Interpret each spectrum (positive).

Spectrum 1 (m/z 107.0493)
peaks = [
    (77.0383,999,"C6H5+ loss of CH2O"),
    (107.0489,620,"C7H7O+ precursor"),
    (51.0231,416,"C4H3+ loss of C3H4O"),
    (55.0175,237,"C3H3O+ loss of C4H4"),
    (79.0550,230,"C6H7+ loss of CO"),
    (55.0546,110),
    (53.0390,96,"C4H5+ loss of C3H2O"),
    (92.0599,78),
    (45.0331,51),
    (65.0371,28),
    (60.9858,25)
]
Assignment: Ion formula C7H7O+; adduct and structure open. Confidence 1.00. tR 3.3 min.

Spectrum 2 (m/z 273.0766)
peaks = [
    (153.0186,999,"C7H5O4+"),
    (147.0437,962,"C9H7O2+"),
    (119.0492,389,"C8H7O+"),
    (98.9749,255),
    (107.0484,186,"C7H7O+"),
    (71.0483,174,"C4H7O+"),
    (171.0059,172),
    (273.0751,162,"C15H13O5+ precursor"),
    (81.0700,145),
    (67.0552,117,"C5H7+"),
    (169.9966,111),
    (109.1015,103),
    (218.9758,103),
    (123.0435,92,"C7H7O2+"),
    (95.0842,91),
    (119.0887,88),
    (57.0330,87,"C3H5O+"),
    (73.0285,87,"C3H5O2+"),
    (200.1175,87),
    (255.0665,85,"C15H11O4+ loss of H2O"),
    (159.1173,83),
    (99.0905,77)
]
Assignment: Ion formula C15H13O5+; adduct and structure open. Confidence 1.00. tR 2.9 min.
Ranked candidates for C15H12O5 [M+H]+: naringenin, O=C1CC(c2ccc(O)cc2)Oc2cc(O)cc(O)c21, p=0.25; Naringenin chalcone, O=C(C=Cc1ccc(O)cc1)c1c(O)cc(O)cc1O, p=0.20; something else, p=0.55

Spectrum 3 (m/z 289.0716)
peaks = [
    (135.0443,999,"C8H7O2+"),
    (139.0388,660,"C7H7O3+"),
    (123.0438,642,"C7H7O2+"),
    (151.0392,595,"C8H7O3+"),
    (93.0338,481,"C6H5O+"),
    (111.0442,476,"C6H7O2+"),
    (127.0385,200,"C6H7O3+"),
    (271.0615,131,"C15H11O5+ loss of H2O"),
    (163.0373,123),
    (137.0233,104,"C7H5O3+"),
    (79.0535,103,"C6H7+"),
    (231.0651,80,"C13H11O4+ loss of C2H2O2"),
    (149.0232,74,"C8H5O3+"),
    (215.0705,70,"C13H11O3+ loss of C2H2O3"),
    (65.0383,54,"C5H5+"),
    (68.9965,52,"C3HO2+"),
    (136.0489,50),
    (41.0383,50,"C3H5+"),
    (117.0342,47,"C8H5O+"),
    (124.0487,47),
    (179.0330,45),
    (141.0682,44)
]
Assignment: Likely formula C15H12O6 ([M+H]+, ion C15H13O6+). Confidence 0.94. tR 2.4 min.
Ranked candidates for C15H12O6 [M+H]+: 2-(3,4-dihydroxyphenyl)-2H-chromene-3,5,7-triol, OC1=Cc2c(O)cc(O)cc2OC1c1ccc(O)c(O)c1, p=0.12; Oc1ccc2c(c1)OC1c3c(O)cc(O)cc3OC2C1O, p=0.06; 2-(2,6-dihydroxyphenyl)-5,7-dihydroxy-4H-chromen-3-one, O=C1Cc2c(O)cc(O)cc2OC1c1c(O)cccc1O, p=0.05; something else, p=0.77

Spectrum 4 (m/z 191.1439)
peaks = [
    (133.1012,999,"C10H13+ loss of C3H6O"),
    (107.0851,338,"C8H11+ loss of C5H8O"),
    (105.0702,316,"C8H9+ loss of C5H10O"),
    (93.0713,262),
    (109.1020,260,"C8H13+ loss of C5H6O"),
    (121.1021,240,"C9H13+ loss of C4H6O"),
    (43.0549,230,"C3H7+"),
    (91.0553,230,"C7H7+"),
    (122.0728,228,"C8H10O+•"),
    (81.0697,227,"C6H9+"),
    (137.0949,191),
    (131.0866,187,"C10H11+ loss of C3H8O"),
    (69.0695,171,"C5H9+"),
    (43.0175,158,"C2H3O+"),
    (117.0682,157),
    (69.0341,155,"C4H5O+"),
    (83.0489,150,"C5H7O+"),
    (143.0858,132,"C11H11+ loss of C2H8O"),
    (158.1095,128,"C12H14+•"),
    (148.0903,122),
    (149.1337,114,"C11H17+ loss of C2H2O"),
    (45.0346,101,"C2H5O+")
]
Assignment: Ion formula C13H19O+; adduct and structure open. Confidence 1.00. tR 3.0 min.

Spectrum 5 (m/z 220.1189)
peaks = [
    (90.0554,999,"C3H8NO2+"),
    (72.0454,307,"C3H6NO+"),
    (43.0187,305,"C2H3O+"),
    (124.0760,290,"C7H10NO+ loss of C2H8O4"),
    (98.0239,281,"C4H4NO2+"),
    (59.0497,211,"C3H7O+"),
    (85.0647,171,"C5H9O+"),
    (57.0699,168,"C4H9+"),
    (69.0691,160,"C5H9+"),
    (86.0963,137,"C5H12N+"),
    (113.0608,100,"C6H9O2+"),
    (70.0305,97),
    (95.0497,91,"C6H7O+"),
    (114.0904,76),
    (67.0528,61),
    (73.0295,59,"C3H5O2+"),
    (45.0340,57,"C2H5O+"),
    (83.0495,57,"C5H7O+"),
    (63.0001,48),
    (71.0489,48),
    (55.0549,48,"C4H7+"),
    (142.0850,36)
]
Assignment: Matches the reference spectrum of pantothenic acid. Formula C9H17NO5, ion [M+H]+, structure CC(C)(CO)C(O)C(=O)NCCC(=O)O. Compound class: Organic oxygen compounds > Organooxygen compounds. tR 2.1 min.

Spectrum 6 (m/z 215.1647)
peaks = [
    (81.0698,999,"C6H9+"),
    (79.0532,665),
    (69.0694,649,"C5H9+"),
    (67.0536,526,"C5H7+"),
    (95.0852,514,"C7H11+"),
    (71.0487,500,"C4H7O+"),
    (85.0644,442,"C5H9O+"),
    (91.0530,390),
    (72.0814,362),
    (69.0347,280),
    (135.1147,260),
    (57.0702,259,"C4H9+"),
    (119.0836,208),
    (92.8994,204),
    (83.0826,202),
    (55.0542,201,"C4H7+"),
    (41.0393,179,"C3H5+"),
    (97.0611,176),
    (56.9652,173),
    (121.1015,162,"C9H13+ loss of C3H10O3"),
    (155.0360,159),
    (91.9029,157)
]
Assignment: Ion formula C12H23O3+; adduct and structure open. Confidence 0.97. tR 3.5 min.
Ranked candidates for C12H22O3 [M+H]+: CCCCCCC1CC(OC(C)=O)CO1, p=0.32; 8-(3-ethyloxiran-2-yl)octanoic acid, CCC1OC1CCCCCCCC(=O)O, p=0.04; something else, p=0.64

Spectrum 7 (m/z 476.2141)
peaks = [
    (115.0390,999,"C5H7O3+"),
    (133.0494,740,"C5H9O4+"),
    (165.0912,651),
    (97.0283,586,"C5H5O2+"),
    (87.0437,418,"C4H7O2+"),
    (85.0281,314,"C4H5O2+"),
    (69.0334,204,"C4H5O+"),
    (150.0754,147),
    (57.0335,145,"C3H5O+"),
    (127.0395,111,"C6H7O3+"),
    (145.0477,95),
    (73.0286,93,"C3H5O2+"),
    (137.0599,83,"C8H9O2+"),
    (43.0178,77),
    (98.0300,51),
    (116.0407,50),
    (46.0647,47),
    (243.1000,47),
    (117.0549,47,"C5H9O3+"),
    (223.0583,43),
    (177.0920,41),
    (166.0934,38)
]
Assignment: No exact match. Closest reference: Darendoside A, OCC1OC(OCCc2ccc(O)cc2)C(OC2OCC(O)(CO)C2O)C(O)C1O ([M+NH4]+ 450.1970), shifted by +26.0157 (+C2H2). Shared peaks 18, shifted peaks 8. That gives C21H30O11 ([M+NH4]+). The formula is firmer than the structure. tR 3.2 min.

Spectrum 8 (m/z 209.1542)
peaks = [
    (151.1114,999,"C10H15O+ loss of C3H6O"),
    (45.0341,999,"C2H5O+"),
    (121.1005,821,"C9H13+ loss of C4H8O2"),
    (43.0181,777,"C2H3O+"),
    (107.0851,567,"C8H11+"),
    (105.0688,482),
    (93.0701,475,"C7H9+"),
    (69.0345,410,"C4H5O+"),
    (133.1003,376),
    (149.1326,324,"C11H17+ loss of C2H4O2"),
    (67.0554,277,"C5H7+"),
    (81.0701,277,"C6H9+"),
    (69.0698,276,"C5H9+"),
    (83.0485,269,"C5H7O+"),
    (81.0316,261),
    (123.1168,255,"C9H15+ loss of C4H6O2"),
    (79.0537,250,"C6H7+"),
    (137.0961,234,"C9H13O+ loss of C4H8O"),
    (125.0943,225),
    (149.0956,195,"C10H13O+ loss of C3H8O"),
    (135.0796,193),
    (41.0399,187)
]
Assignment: Ion formula C13H21O2+; adduct and structure open. Confidence 1.00. tR 3.1 min.

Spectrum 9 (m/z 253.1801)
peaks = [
    (99.0805,999,"C6H11O+"),
    (43.0178,586,"C2H3O+"),
    (107.0851,397,"C8H11+"),
    (81.0696,393,"C6H9+"),
    (97.0647,371,"C6H9O+"),
    (93.0706,351,"C7H9+"),
    (43.0548,340,"C3H7+"),
    (147.1152,315),
    (121.0638,302),
    (175.1488,230,"C13H19+ loss of C2H6O3"),
    (109.1011,229,"C8H13+"),
    (107.0493,214,"C7H7O+"),
    (55.0553,186,"C4H7+"),
    (67.0545,173,"C5H7+"),
    (119.0839,146),
    (95.0848,137,"C7H11+"),
    (109.0639,136),
    (137.0605,130,"C8H9O2+"),
    (45.0342,130,"C2H5O+"),
    (135.0810,129,"C9H11O+"),
    (189.1201,116),
    (157.1034,103)
]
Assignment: Ion formula C15H25O3+; adduct and structure open. Confidence 0.99. tR 3.4 min.

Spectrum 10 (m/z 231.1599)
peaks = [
    (135.1176,999,"C10H15+ loss of C2H8O4"),
    (81.0698,979,"C6H9+"),
    (93.0695,979,"C7H9+"),
    (85.0644,713,"C5H9O+"),
    (85.0294,531,"C4H5O2+"),
    (79.0525,521),
    (139.0751,513),
    (95.0847,504),
    (43.0176,406,"C2H3O+"),
    (121.1022,387,"C9H13+"),
    (71.0481,353),
    (83.0852,312,"C6H11+"),
    (86.0700,312),
    (53.0379,297,"C4H5+"),
    (109.0984,280),
    (131.0818,277),
    (125.0607,235,"C7H9O2+"),
    (133.0999,218),
    (69.0698,211,"C5H9+"),
    (84.0446,180),
    (143.0850,172,"C11H11+ loss of CH12O4"),
    (187.1084,172)
]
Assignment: Ion formula C12H23O4+; adduct and structure open. Confidence 1.00. tR 3.0 min.
Ranked candidates for C12H22O4 [M+H]+: Dodecanedioic acid, O=C(O)CCCCCCCCCCC(=O)O, p=0.07; methyl 9-hydroxy-9-(oxiran-2-yl)nonanoate, COC(=O)CCCCCCCC(O)C1CO1, p=0.04; something else, p=0.89

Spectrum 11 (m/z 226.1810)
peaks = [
    (69.0707,999,"C5H9+"),
    (81.0704,765,"C6H9+"),
    (107.0850,678,"C8H11+"),
    (124.1106,619),
    (95.0845,599),
    (55.0549,587,"C4H7+"),
    (83.0877,465),
    (86.0595,464,"C4H8NO+"),
    (67.0543,425,"C5H7+"),
    (57.0694,359,"C4H9+"),
    (138.1272,345,"C9H16N+ loss of C4H8O2"),
    (125.0959,337,"C8H13O+"),
    (97.0997,324),
    (180.1726,306),
    (147.0644,276),
    (110.0958,257,"C7H12N+"),
    (58.0654,242,"C3H8N+"),
    (165.0675,225),
    (121.1005,204,"C9H13+"),
    (71.9577,191),
    (111.0796,190),
    (226.1800,173,"C13H24NO2+ precursor")
]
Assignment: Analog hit: Azacyclotridecan-2-one | O=C1CCCCCCCCCCCN1 | [M+H]+ | delta +27.9949 | +CO. 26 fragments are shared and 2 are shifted. Likely C13H23NO2, observed as [M+H]+. The link is tentative. tR 4.2 min.

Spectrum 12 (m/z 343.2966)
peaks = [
    (240.2332,999,"C15H30NO+"),
    (282.2446,392,"C17H32NO2+ loss of C2H7NO"),
    (58.0664,216),
    (57.0703,152,"C4H9+"),
    (56.0507,125),
    (241.2341,120),
    (177.0885,103),
    (134.1050,102),
    (283.2475,87),
    (265.1382,84),
    (86.0624,73),
    (297.1905,68),
    (241.0171,64),
    (225.0248,57),
    (161.0930,53,"C6H13N2O3+"),
    (97.1021,52,"C7H13+"),
    (187.0753,51),
    (181.1236,51,"C11H17O2+"),
    (157.0888,48),
    (45.0338,44,"C2H5O+"),
    (171.1082,43),
    (85.0655,42,"C5H9O+")
]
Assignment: Ion formula C19H39N2O3+; adduct and structure open. Class: Carboxylic acids and derivatives. Confidence 0.99. tR 4.7 min.

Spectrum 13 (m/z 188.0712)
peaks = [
    (118.0646,999,"C8H8N+ loss of C3H2O2"),
    (146.0605,376,"C9H8NO+ loss of C2H2O"),
    (170.0278,373),
    (143.0732,261,"C10H9N+•"),
    (72.0444,195,"C3H6NO+"),
    (144.0798,175),
    (82.0737,155),
    (85.0110,102),
    (55.0544,101),
    (142.0666,95),
    (170.0601,89,"C11H8NO+ loss of H2O"),
    (43.0178,87,"C2H3O+"),
    (152.0157,80),
    (60.0444,80),
    (91.0538,71,"C7H7+ loss of C4H3NO2"),
    (117.0693,69,"C9H9+ loss of C2HNO2"),
    (69.0326,63),
    (115.0871,58),
    (67.0511,50),
    (85.0280,50,"C4H5O2+"),
    (83.0863,46),
    (80.0495,44,"C5H6N+")
]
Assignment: Ion formula C11H10NO2+; adduct and structure open. Confidence 0.99. tR 2.2 min.

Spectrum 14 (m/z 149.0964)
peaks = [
    (91.0545,999,"C7H7+ loss of C3H6O"),
    (79.0542,488,"C6H7+ loss of C4H6O"),
    (45.0346,355,"C2H5O+"),
    (105.0688,307),
    (56.0492,281),
    (77.0401,218),
    (93.0663,212),
    (92.0567,201),
    (103.0537,171,"C8H7+ loss of C2H6O"),
    (65.0378,132,"C5H5+ loss of C5H8O"),
    (69.0343,122,"C4H5O+ loss of C6H8"),
    (81.0341,106,"C5H5O+ loss of C5H8"),
    (89.0389,103,"C7H5+ loss of C3H8O"),
    (121.0609,101),
    (116.0594,92),
    (67.0515,92),
    (115.0545,91,"C9H7+ loss of CH6O"),
    (78.0447,81),
    (41.0381,74,"C3H5+"),
    (131.0856,72,"C10H11+ loss of H2O"),
    (107.0482,71),
    (119.0841,41)
]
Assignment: Ion formula C10H13O+; adduct and structure open. Confidence 1.00. tR 2.6 min.

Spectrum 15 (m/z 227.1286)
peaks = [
    (55.0180,999,"C3H3O+"),
    (69.0700,630,"C5H9+"),
    (107.0851,541,"C8H11+"),
    (93.0701,442,"C7H9+"),
    (95.0857,427,"C7H11+"),
    (121.1001,401),
    (163.1116,355,"C11H15O+ loss of CH2O2 + H2O"),
    (123.0809,290,"C8H11O+"),
    (85.0643,275,"C5H9O+"),
    (57.0338,262,"C3H5O+"),
    (109.0655,260,"C7H9O+"),
    (81.0698,200,"C6H9+"),
    (169.0860,200,"C9H13O3+ loss of C3H6O"),
    (91.0538,195,"C7H7+"),
    (105.0686,187),
    (67.0550,156,"C5H7+"),
    (41.0393,141,"C3H5+"),
    (97.0643,138,"C6H9O+"),
    (151.0763,98,"C9H11O2+ loss of C3H8O2"),
    (69.0343,94,"C4H5O+"),
    (145.1003,91),
    (83.0470,85)
]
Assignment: Likely formula C12H18O4 ([M+H]+, ion C12H19O4+). Confidence 0.98. tR 3.0 min.

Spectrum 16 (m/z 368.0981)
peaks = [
    (206.0450,999,"C10H8NO4+"),
    (160.0395,242,"C9H6NO2+"),
    (188.0337,166,"C10H6NO3+"),
    (85.0268,49),
    (352.1117,45),
    (207.0483,42),
    (107.0482,36),
    (97.0275,35),
    (178.0509,30),
    (87.0452,29),
    (147.1155,29),
    (188.0720,29),
    (91.0366,29),
    (127.0396,27),
    (109.0283,26),
    (101.0580,24),
    (132.0455,24),
    (258.0928,22),
    (260.0416,22),
    (255.0850,21),
    (231.0802,20)
]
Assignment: Likely formula C16H17NO9 ([M+H]+, ion C16H18NO9+). Confidence 0.93. tR 2.1 min.
Ranked candidates for C16H17NO9 [M+H]+: Xanthurenate-8-O-glucoside, O=C(O)c1cc(O)c2cccc(OC3OC(CO)C(O)C(O)C3O)c2n1, p=0.15; something else, p=0.85

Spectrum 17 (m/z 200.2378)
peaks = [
    (200.2374,999,"C13H30N+ precursor"),
    (43.0547,749,"C3H7+"),
    (116.1432,555,"C7H18N+ loss of C6H12"),
    (57.0704,199,"C4H9+"),
    (41.0386,50,"C3H5+"),
    (85.1012,43,"C6H13+"),
    (44.0497,27),
    (114.1274,26)
]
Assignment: Ion formula C13H30N+; adduct and structure open. Class: Organonitrogen compounds. Confidence 1.00. tR 4.1 min.

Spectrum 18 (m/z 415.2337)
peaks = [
    (125.0961,999,"C8H13O+"),
    (171.1017,864,"C9H15O3+"),
    (97.1014,679,"C7H13+"),
    (415.2302,349,"C21H35O8+ precursor"),
    (83.0859,276,"C6H11+"),
    (227.1278,257,"C12H19O4+"),
    (55.0549,205,"C4H7+"),
    (135.0802,153,"C9H11O+"),
    (143.1064,101,"C8H15O2+"),
    (172.1060,100),
    (43.0169,92),
    (153.0915,89,"C9H13O2+"),
    (126.0979,87),
    (69.0344,73,"C4H5O+"),
    (107.0859,64,"C8H11+"),
    (67.0546,61,"C5H7+"),
    (93.0696,38),
    (97.0642,37),
    (90.0902,34),
    (55.0190,34),
    (101.0982,30),
    (293.1753,29)
]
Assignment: Ion formula C21H35O8+; adduct and structure open. Confidence 0.96. tR 4.5 min.

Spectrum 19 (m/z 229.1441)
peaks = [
    (81.0703,999,"C6H9+"),
    (91.0543,493,"C7H7+"),
    (67.0545,472,"C5H7+"),
    (71.0496,465,"C4H7O+"),
    (133.1014,341,"C10H13+ loss of C2H8O4"),
    (105.0698,259,"C8H9+"),
    (79.0543,241,"C6H7+"),
    (93.0710,176,"C7H9+"),
    (119.0849,162,"C9H11+"),
    (55.0553,162,"C4H7+"),
    (95.0855,146,"C7H11+"),
    (85.0643,131,"C5H9O+"),
    (129.0706,124,"C10H9+"),
    (43.0191,118),
    (69.0696,117,"C5H9+"),
    (41.0384,109,"C3H5+"),
    (99.0803,108,"C6H11O+"),
    (107.0488,103,"C7H7O+"),
    (147.1188,101),
    (123.1175,88,"C9H15+"),
    (95.0485,87,"C6H7O+"),
    (97.0649,83,"C6H9O+")
]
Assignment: Ion formula C12H21O4+; adduct and structure open. Confidence 1.00. tR 2.9 min.

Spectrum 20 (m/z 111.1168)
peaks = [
    (41.0390,999,"C3H5+ loss of C5H10"),
    (55.0547,426,"C4H7+ loss of C4H8"),
    (69.0704,380,"C5H9+ loss of C3H6"),
    (53.0390,185,"C4H5+ loss of C4H10"),
    (68.9969,82),
    (68.9648,62),
    (67.0546,38),
    (55.9356,36),
    (98.9605,26),
    (56.0522,21)
]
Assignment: Ion formula C8H15+; adduct and structure open. Confidence 1.00. tR 3.0 min.

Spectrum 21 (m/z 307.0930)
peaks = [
    (157.0757,999,"C10H9N2+"),
    (158.0588,894),
    (130.0649,537,"C9H8N+"),
    (175.0865,480,"C10H11N2O+"),
    (185.0420,208),
    (201.0635,130,"C8H11NO5+•"),
    (132.0428,115),
    (243.0723,111),
    (69.0322,86),
    (155.0338,84,"C7H7O4+"),
    (173.0735,75),
    (109.0266,73),
    (198.0539,73),
    (146.0618,72),
    (85.0299,69),
    (119.0467,66),
    (159.0600,57),
    (111.0784,55),
    (221.0112,54),
    (94.0652,49,"C6H8N+"),
    (119.0831,47),
    (261.0858,46)
]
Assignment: Likely formula C14H14N2O6 ([M+H]+, ion C14H15N2O6+). Confidence 0.94. tR 2.5 min.

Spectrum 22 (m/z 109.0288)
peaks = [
    (53.0392,999,"C4H5+ loss of C2O2"),
    (51.0232,173,"C4H3+ loss of C2H2O2"),
    (81.0337,161,"C5H5O+ loss of CO"),
    (92.0500,26),
    (55.0187,22)
]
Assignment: Ion formula C6H5O2+; adduct and structure open. Another ion of the same compound would help confirm this. Confidence 0.96. tR 0.6 min.

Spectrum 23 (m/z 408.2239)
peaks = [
    (99.0804,999,"C6H11O+"),
    (133.1012,829,"C10H13+"),
    (211.1333,621,"C12H19O3+"),
    (229.1440,523,"C12H21O4+"),
    (175.1125,411,"C12H15O+"),
    (193.1227,408,"C12H17O2+"),
    (151.1119,345,"C10H15O+"),
    (81.0702,247,"C6H9+"),
    (95.0855,246,"C7H11+"),
    (147.1161,243),
    (85.0652,160,"C5H9O+"),
    (165.1278,134,"C11H17O+"),
    (119.0844,125),
    (123.1174,121,"C9H15+"),
    (105.0696,120,"C8H9+"),
    (85.0285,120,"C4H5O2+"),
    (143.0704,118),
    (91.0545,115,"C7H7+"),
    (131.0860,104,"C10H11+"),
    (67.0552,66,"C5H7+"),
    (109.1013,62,"C8H13+"),
    (71.0496,60,"C4H7O+")
]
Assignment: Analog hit: 12:4+3O fatty acyl hexoside | O=C(O)CC1CCC(=O)C1CC=CCCOC1OC(CO)C(O)C(O)C1O | [M+NH4]+ | delta +2.0157 | +H2. 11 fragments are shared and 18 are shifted. Formula C18H30O9, [M+NH4]+. The link is tentative. tR 2.9 min.

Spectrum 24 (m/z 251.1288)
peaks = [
    (145.1012,999,"C11H13+"),
    (163.1117,745,"C11H15O+ loss of C3H4O3"),
    (81.0697,672,"C6H9+"),
    (93.0701,663,"C7H9+"),
    (121.0645,598,"C8H9O+"),
    (109.0646,598,"C7H9O+"),
    (159.1161,505),
    (105.0687,497),
    (107.0485,443,"C7H7O+"),
    (79.0529,419),
    (187.1105,372),
    (97.0640,360),
    (119.0844,270),
    (95.0842,268),
    (107.0853,257,"C8H11+"),
    (95.0494,254,"C6H7O+"),
    (191.1030,245),
    (197.0947,232),
    (109.1018,229,"C8H13+"),
    (141.0702,221,"C11H9+"),
    (121.1000,216),
    (91.0543,214,"C7H7+")
]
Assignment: Ion formula C14H19O4+; adduct and structure open. Confidence 1.00. tR 3.2 min.

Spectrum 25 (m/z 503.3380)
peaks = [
    (439.3200,999,"C29H43O3+ loss of CH2O2 + H2O"),
    (133.1004,738),
    (421.3091,642,"C29H41O2+ loss of CH6O4"),
    (119.0874,470),
    (113.0605,407,"C6H9O2+"),
    (403.2999,372,"C29H39O+"),
    (217.1586,368,"C15H21O+"),
    (185.1315,351),
    (107.0849,331,"C8H11+"),
    (163.1485,323,"C12H19+"),
    (187.1489,319,"C14H19+"),
    (201.1620,309),
    (165.0903,303),
    (485.3238,298),
    (449.3031,294),
    (251.1611,287),
    (375.3094,263),
    (231.1756,239,"C16H23O+"),
    (503.3352,229,"C30H47O6+ precursor"),
    (467.3113,221),
    (173.1298,212),
    (303.1930,206)
]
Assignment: Ion formula C30H47O6+; adduct and structure open. Class: Prenol lipids. Confidence 0.98. tR 4.2 min.

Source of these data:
This injection: run type: pooled QC; method: positive ESI, C18, iterative data-dependent MS/MS, collision energy 20 eV
Title: Apple Fruit Methanolic Extraction of Metabolites - Data Dependent LC-MSMS
Keywords: apple, methanol, fruit, food, metabolomics
Accession: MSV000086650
